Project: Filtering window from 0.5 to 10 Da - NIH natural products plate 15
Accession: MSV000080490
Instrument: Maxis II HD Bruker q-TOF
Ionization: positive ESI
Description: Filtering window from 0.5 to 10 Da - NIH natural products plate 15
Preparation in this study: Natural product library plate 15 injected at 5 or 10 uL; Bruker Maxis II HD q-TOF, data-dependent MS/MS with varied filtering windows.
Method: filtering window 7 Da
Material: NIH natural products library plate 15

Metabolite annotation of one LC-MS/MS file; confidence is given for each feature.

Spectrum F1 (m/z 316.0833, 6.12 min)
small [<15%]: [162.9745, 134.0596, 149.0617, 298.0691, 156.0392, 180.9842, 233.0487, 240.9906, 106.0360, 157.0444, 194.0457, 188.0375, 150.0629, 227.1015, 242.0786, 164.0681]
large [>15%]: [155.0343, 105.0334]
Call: C16H14NO6+; most likely C16H13NO6 as [M+H]+. No structure assigned. Confidence 0.92.
Peak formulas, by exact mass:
105.0334 C7H5O+
134.0596 C8H8NO+
155.0343 C7H7O4+

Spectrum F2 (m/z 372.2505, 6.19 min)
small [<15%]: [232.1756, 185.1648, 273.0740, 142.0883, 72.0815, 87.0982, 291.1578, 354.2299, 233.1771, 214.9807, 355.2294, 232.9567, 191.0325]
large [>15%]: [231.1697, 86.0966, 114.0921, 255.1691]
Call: C18H34N3O5+; most likely C18H33N3O5 as [M+H]+. No structure assigned. Confidence 0.98.
Peak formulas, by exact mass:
72.0815 C4H10N+
86.0966 C5H12N+
114.0921 C6H12NO+
185.1648 C10H21N2O+
231.1697 C11H23N2O3+

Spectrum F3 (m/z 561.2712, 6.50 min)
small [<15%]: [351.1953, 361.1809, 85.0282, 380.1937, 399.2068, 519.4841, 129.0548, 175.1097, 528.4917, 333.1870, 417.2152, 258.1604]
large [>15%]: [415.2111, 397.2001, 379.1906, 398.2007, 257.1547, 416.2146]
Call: C30H41O10+; most likely C30H40O10 as [M+H]+. No structure assigned. Class: Steroids and steroid derivatives. Confidence 0.93.
Peak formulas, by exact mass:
85.0282 C4H5O2+
129.0548 C6H9O3+
257.1547 C17H21O2+
351.1953 C23H27O3+
379.1906 C24H27O4+
397.2001 C24H29O5+
415.2111 C24H31O6+

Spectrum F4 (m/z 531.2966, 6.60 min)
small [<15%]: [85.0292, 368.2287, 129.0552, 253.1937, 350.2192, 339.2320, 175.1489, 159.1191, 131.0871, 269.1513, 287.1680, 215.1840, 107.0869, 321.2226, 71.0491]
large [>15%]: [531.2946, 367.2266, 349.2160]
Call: C30H42O8, [M+H]+: Proscillaridin or an isomer (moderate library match). CC1OC(OC2C=C3CCC4C(CCC5(C)C(c6ccc(=O)oc6)CCC45O)C3(C)CC2)C(O)C(O)C1O. Compound class: Lipids and lipid-like molecules > Steroids and steroid derivatives.
Peak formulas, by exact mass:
71.0491 C4H7O+
85.0292 C4H5O2+
107.0869 C8H11+
129.0552 C6H9O3+
339.2320 C23H31O2+
349.2160 C24H29O2+
367.2266 C24H31O3+
531.2946 C30H43O8+ (precursor)

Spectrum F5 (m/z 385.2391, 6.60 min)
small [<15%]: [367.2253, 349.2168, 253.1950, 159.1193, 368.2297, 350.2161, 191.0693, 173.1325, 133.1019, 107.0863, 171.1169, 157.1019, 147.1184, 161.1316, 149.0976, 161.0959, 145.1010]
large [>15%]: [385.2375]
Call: The ion is C24H33O4+. Class: Steroids and steroid derivatives. Confidence 1.00.
Peak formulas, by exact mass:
107.0863 C8H11+
133.1019 C10H13+
145.1010 C11H13+
149.0976 C10H13O+
157.1019 C12H13+
161.0959 C11H13O+
171.1169 C13H15+
173.1325 C13H17+
253.1950 C19H25+
349.2168 C24H29O2+
367.2253 C24H31O3+

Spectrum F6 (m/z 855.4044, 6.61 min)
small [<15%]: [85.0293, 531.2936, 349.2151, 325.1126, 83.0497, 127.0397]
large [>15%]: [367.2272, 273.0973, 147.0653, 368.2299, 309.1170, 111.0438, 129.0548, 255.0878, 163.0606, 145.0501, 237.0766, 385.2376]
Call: C42H63O18+; most likely C42H62O18 as [M+H]+. No structure assigned. Class: Steroids and steroid derivatives. Confidence 0.91.
Peak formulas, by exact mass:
83.0497 C5H7O+
85.0293 C4H5O2+
111.0438 C6H7O2+
127.0397 C6H7O3+
129.0548 C6H9O3+
145.0501 C6H9O4+
147.0653 C6H11O4+
163.0606 C6H11O5+
237.0766 C12H13O5+
255.0878 C12H15O6+
273.0973 C12H17O7+
309.1170 C12H21O9+
325.1126 C12H21O10+
349.2151 C24H29O2+
367.2272 C24H31O3+
385.2376 C24H33O4+
531.2936 C30H43O8+
Candidates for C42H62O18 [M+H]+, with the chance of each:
Glucoscillaren A, CC1OC(OC2C=C3CCC4C(CCC5(C)C(c6ccc(=O)oc6)CCC45O)C3(C)CC2)C(O)C(O)C1OC1OC(CO)C(OC2OC(CO)C(O)C(O)C2O)C(O)C1O: 43%
CC1OC(OC2C(OC3C(O)C(CO)OC(OC4C=C5CCC6C(CCC7(C)C(c8ccc(=O)oc8)CCC67O)C5(C)CC4)C3O)OC(CO)C(O)C2O)C(O)C(O)C1O: 12%
CC1OC(OC2C(CO)OC(OC3C(CO)OC(OC4C=C5CCC6C(CCC7(C)C(c8ccc(=O)oc8)CCC67O)C5(C)CC4)C(O)C3O)C(O)C2O)C(O)C(O)C1O: 8%
other: 37%

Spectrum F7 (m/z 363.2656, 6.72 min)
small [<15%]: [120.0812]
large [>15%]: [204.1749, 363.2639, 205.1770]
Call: C21H35N2O3+; most likely C21H34N2O3 as [M+H]+. No structure assigned. Class: Carboxylic acids and derivatives. Confidence 0.99.
Peak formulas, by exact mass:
204.1749 C14H22N+
363.2639 C21H35N2O3+ (precursor)
Candidates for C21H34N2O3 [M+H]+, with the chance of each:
CCCCCCNC(Cc1ccccc1)C(=O)NC(CC(C)C)C(=O)O (in silico): 12%
other: 88%

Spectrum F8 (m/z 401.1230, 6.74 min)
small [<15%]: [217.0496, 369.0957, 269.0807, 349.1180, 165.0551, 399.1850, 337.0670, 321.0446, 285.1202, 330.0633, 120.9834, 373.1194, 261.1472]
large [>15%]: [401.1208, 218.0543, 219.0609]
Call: C19H22NaO8+; most likely C19H22O8 as [M+Na]+. No structure assigned. Confidence 0.93.
Peak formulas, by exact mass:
217.0496 C12H9O4+
218.0543 C10H11NaO4+•
369.0957 C18H18NaO7+
401.1208 C19H22NaO8+ (precursor)

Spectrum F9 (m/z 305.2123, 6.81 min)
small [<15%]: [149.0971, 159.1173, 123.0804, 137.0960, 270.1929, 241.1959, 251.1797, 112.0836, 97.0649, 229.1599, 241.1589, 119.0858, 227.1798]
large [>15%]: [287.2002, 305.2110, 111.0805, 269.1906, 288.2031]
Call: C19H29O3+; most likely C19H28O3 as [M+H]+. No structure assigned. Confidence 0.98.
Peak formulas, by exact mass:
97.0649 C6H9O+
111.0805 C7H11O+
123.0804 C8H11O+
137.0960 C9H13O+
149.0971 C10H13O+
159.1173 C12H15+
241.1959 C18H25+
251.1797 C19H23+
269.1906 C19H25O+
287.2002 C19H27O2+
305.2110 C19H29O3+ (precursor)
Candidates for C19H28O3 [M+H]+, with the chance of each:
CC1=C2CCC34CC(CCC3C2(C)CCC1=O)C(O)(CO)C4: 35%
other: 65%

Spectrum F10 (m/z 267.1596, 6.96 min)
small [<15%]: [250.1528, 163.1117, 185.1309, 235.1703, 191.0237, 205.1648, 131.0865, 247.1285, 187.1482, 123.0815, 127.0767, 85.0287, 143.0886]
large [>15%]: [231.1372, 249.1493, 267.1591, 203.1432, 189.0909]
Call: The ion is C15H23O4+. Confidence 1.00.
Peak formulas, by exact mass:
85.0287 C4H5O2+
123.0815 C8H11O+
127.0767 C7H11O2+
131.0865 C10H11+
163.1117 C11H15O+
187.1482 C14H19+
189.0909 C12H13O2+
203.1432 C14H19O+
231.1372 C15H19O2+
249.1493 C15H21O3+
267.1591 C15H23O4+ (precursor)

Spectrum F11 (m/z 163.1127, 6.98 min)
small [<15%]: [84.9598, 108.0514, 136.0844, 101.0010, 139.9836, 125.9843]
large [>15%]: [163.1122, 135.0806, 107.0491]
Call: The ion is C11H15O+. Confidence 0.99.
Peak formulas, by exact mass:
107.0491 C7H7O+
135.0806 C9H11O+
163.1122 C11H15O+ (precursor)

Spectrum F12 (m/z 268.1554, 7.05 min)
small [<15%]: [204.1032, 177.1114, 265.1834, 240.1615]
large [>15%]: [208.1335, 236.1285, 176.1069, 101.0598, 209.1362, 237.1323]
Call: C14H22NO4+; most likely C14H21NO4 as [M+H]+. No structure assigned. Confidence 0.98.
Peak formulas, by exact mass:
101.0598 C5H9O2+
176.1069 C11H14NO+
204.1032 C12H14NO2+
208.1335 C12H18NO2+
236.1285 C13H18NO3+

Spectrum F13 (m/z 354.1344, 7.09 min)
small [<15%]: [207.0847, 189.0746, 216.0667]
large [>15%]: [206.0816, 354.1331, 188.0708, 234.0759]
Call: The ion is C20H20NO5+. Class: Isoquinolines and derivatives. Confidence 1.00.
Peak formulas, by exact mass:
188.0708 C11H10NO2+
206.0816 C11H12NO3+
216.0667 C12H10NO3+
234.0759 C12H12NO4+
354.1331 C20H20NO5+ (precursor)

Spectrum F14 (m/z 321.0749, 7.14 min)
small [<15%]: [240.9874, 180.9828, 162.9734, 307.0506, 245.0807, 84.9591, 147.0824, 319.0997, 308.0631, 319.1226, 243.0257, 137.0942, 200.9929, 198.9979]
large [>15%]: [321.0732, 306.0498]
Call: C17H14NaO5+; most likely C17H14O5 as [M+Na]+. No structure assigned. Confidence 0.93.
Peak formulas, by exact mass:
306.0498 C16H11NaO5+•
321.0732 C17H14NaO5+ (precursor)

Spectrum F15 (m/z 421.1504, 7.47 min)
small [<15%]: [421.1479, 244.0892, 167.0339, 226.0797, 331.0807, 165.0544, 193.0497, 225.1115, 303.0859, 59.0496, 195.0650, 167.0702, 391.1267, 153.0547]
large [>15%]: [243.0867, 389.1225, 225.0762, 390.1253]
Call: [M+H]+, C21H24O9, COC(=O)c1cc(OC)cc(OC)c1C(=O)c1coc(CC(C)OC)c(OC)c1=O, methyl 3,5-dimethoxy-2-[5-methoxy-6-(2-methoxypropyl)-4-oxopyran-3-carbonyl]benzoate [level 2]. (Organic oxygen compounds > Organooxygen compounds).
Peak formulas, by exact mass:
153.0547 C8H9O3+
165.0544 C9H9O3+
167.0339 C8H7O4+
167.0702 C9H11O3+
193.0497 C10H9O4+
195.0650 C10H11O4+
225.0762 C11H13O5+
243.0867 C11H15O6+
303.0859 C16H15O6+
331.0807 C17H15O7+
389.1225 C20H21O8+
421.1479 C21H25O9+ (precursor)

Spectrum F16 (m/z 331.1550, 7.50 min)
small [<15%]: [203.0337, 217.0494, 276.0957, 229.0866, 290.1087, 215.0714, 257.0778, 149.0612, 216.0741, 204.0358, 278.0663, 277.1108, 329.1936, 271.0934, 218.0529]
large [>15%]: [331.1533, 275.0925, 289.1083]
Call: C19H23O5+; most likely C19H22O5 as [M+H]+. No structure assigned. Class: Coumarins and derivatives. Confidence 0.98.
Peak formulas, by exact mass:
149.0612 C9H9O2+
203.0337 C11H7O4+
215.0714 C13H11O3+
217.0494 C12H9O4+
229.0866 C14H13O3+
275.0925 C15H15O5+
289.1083 C16H17O5+
331.1533 C19H23O5+ (precursor)

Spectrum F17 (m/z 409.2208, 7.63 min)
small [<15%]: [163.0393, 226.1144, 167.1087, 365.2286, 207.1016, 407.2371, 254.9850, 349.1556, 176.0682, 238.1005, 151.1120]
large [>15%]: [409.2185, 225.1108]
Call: C20H34NaO7+; most likely C20H34O7 as [M+Na]+. No structure assigned. Class: Carboxylic acids and derivatives. Confidence 0.96.
Peak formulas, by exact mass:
163.0393 C9H7O3+
207.1016 C12H15O3+
225.1108 C10H18NaO4+
365.2286 C19H34NaO5+
409.2185 C20H34NaO7+ (precursor)
Candidates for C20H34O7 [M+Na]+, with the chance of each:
CC(O)CC1CCC(C(C)C(=O)OC(C)CC2CCC(C(C)C(=O)O)O2)O1: 20%
other: 80%

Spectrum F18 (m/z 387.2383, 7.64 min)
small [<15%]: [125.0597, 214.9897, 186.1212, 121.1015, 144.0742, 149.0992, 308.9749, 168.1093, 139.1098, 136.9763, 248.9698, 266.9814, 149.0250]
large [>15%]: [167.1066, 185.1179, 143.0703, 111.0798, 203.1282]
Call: Tentative: 2-[5-[2-[2-[5-(2-hydroxypropyl)oxolan-2-yl]propanoyloxy]propyl]oxolan-2-yl]propanoic acid (C20H34O7, [M+H]+), CC(O)CC1CCC(C(C)C(=O)OC(C)CC2CCC(C(C)C(=O)O)O2)O1, or a close isomer. Class: Organic acids and derivatives / Carboxylic acids and derivatives.
Peak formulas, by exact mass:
111.0798 C7H11O+
121.1015 C9H13+
125.0597 C7H9O2+
143.0703 C7H11O3+
167.1066 C10H15O2+
185.1179 C10H17O3+
203.1282 C10H19O4+

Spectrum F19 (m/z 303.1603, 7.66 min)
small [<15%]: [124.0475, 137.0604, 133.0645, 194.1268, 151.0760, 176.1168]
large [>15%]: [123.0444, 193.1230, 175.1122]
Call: C18H22O4, seen as [M+H]+. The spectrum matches Nordihydroguaiaretic acid, c1cc(CC(C)C(C)Cc2ccc(O)c(O)c2)cc(O)c1O (MSI level 2). Compound class: Dibenzylbutane lignans.
Peak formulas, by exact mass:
123.0444 C7H7O2+ (*Cc1ccc(O)c(O)c1)
133.0645 C9H9O+
137.0604 C8H9O2+
151.0760 C9H11O2+ (*C(C)Cc1ccc(O)c(O)c1)
175.1122 C12H15O+
193.1230 C12H17O2+ (*CC(C)C(C)Cc1ccc(O)c(O)c1)

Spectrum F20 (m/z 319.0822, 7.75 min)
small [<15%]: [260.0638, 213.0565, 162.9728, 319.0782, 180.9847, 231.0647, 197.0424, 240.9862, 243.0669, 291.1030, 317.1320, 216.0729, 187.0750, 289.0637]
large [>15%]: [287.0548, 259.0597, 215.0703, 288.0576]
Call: C16H15O7+; most likely C16H14O7 as [M+H]+. No structure assigned. Confidence 0.94.
Peak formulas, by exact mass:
213.0565 C13H9O3+
215.0703 C13H11O3+
231.0647 C13H11O4+
243.0669 C14H11O4+
259.0597 C14H11O5+
287.0548 C15H11O6+
Candidates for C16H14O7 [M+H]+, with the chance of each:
COC(=O)C1c2c(oc3cc(CO)cc(O)c3c2=O)C=CC1O: 9%
Mycochromone, C=Cc1oc2cccc(O)c2c(=O)c1C(C(=O)OC)C(=O)OC: 3%
other: 88%
